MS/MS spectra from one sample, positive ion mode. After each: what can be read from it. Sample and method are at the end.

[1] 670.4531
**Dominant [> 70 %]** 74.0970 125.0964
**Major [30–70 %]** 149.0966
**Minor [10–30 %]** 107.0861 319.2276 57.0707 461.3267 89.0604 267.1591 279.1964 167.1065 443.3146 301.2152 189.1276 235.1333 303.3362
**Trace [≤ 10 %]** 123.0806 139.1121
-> Composition C36H64NO10+; not identified further. Eluted at 667 s.

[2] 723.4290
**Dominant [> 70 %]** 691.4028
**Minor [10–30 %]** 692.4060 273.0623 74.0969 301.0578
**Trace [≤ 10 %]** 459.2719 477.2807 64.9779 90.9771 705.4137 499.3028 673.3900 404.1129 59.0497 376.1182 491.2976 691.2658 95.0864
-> Likely formula C37H64O12 ([M+Na]+, ion C37H64NaO12+). Eluted at 699 s.

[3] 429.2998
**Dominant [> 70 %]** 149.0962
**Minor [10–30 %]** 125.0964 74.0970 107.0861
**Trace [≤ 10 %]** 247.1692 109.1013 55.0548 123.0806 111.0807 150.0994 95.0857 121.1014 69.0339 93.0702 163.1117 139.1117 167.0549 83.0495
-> Composition C27H41O4+; not identified further. Eluted at 663 s.

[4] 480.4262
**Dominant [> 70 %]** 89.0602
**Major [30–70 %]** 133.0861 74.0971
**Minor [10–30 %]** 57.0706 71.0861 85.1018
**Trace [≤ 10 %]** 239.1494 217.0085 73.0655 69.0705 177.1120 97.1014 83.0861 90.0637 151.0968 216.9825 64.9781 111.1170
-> Composition C26H58NO6+; not identified further. Likely class: Organooxygen compounds. Eluted at 683 s.

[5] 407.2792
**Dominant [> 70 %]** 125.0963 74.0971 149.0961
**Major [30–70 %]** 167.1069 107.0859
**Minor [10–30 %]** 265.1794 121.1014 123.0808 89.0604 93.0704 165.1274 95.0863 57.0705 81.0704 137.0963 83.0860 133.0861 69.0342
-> Composition C24H39O5+; not identified further. Eluted at 660 s.

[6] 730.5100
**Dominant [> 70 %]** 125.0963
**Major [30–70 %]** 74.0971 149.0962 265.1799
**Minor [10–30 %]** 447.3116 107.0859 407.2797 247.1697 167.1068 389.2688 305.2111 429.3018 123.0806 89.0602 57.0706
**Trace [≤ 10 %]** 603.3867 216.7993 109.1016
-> Composition C39H72NO11+; not identified further. Eluted at 664 s.

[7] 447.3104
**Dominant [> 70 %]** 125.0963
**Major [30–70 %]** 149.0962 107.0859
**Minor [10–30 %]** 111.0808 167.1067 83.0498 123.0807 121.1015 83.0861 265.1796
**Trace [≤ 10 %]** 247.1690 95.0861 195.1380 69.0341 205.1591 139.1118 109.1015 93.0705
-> Tentative composition C27H43O5+. Eluted at 663 s.

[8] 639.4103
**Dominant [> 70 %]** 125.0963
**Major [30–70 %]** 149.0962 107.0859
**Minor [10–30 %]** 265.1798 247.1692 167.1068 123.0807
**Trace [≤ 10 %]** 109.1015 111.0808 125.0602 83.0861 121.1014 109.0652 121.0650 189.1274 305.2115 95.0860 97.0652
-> Composition C35H59O10+; not identified further. Likely class: Fatty Acyls. Eluted at 663 s.

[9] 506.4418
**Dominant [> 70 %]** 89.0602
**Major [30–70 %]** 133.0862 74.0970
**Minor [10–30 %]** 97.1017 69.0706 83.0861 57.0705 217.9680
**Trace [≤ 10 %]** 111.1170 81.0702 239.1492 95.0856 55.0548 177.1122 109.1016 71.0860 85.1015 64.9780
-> Composition C28H60NO6+; not identified further. Likely class: Organooxygen compounds. Eluted at 685 s.

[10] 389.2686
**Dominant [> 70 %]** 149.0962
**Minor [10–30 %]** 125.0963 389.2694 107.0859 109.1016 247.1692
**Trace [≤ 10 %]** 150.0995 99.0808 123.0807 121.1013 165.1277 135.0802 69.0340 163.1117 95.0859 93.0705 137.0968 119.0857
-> Tentative composition C24H37O4+. Eluted at 661 s.

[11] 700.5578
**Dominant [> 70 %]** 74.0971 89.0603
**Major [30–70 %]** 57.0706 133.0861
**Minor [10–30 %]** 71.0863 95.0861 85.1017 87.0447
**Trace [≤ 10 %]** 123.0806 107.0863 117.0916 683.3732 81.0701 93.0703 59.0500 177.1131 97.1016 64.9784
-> Composition C36H78NO11+; not identified further. Likely class: Organooxygen compounds. Eluted at 680 s.

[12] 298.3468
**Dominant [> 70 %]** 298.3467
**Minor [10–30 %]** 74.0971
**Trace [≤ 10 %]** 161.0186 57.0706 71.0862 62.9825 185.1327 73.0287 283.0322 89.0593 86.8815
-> Composition C20H44N+; not identified further. Likely class: Organonitrogen compounds. Eluted at 695 s.

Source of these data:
Acquired on: Q Exactive HF
Preparation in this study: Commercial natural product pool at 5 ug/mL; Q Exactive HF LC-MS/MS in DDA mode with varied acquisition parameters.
Sample: material: commercial natural products pool; dose: 5 ug/mL; method: DDA, isolation window setting 3
Title: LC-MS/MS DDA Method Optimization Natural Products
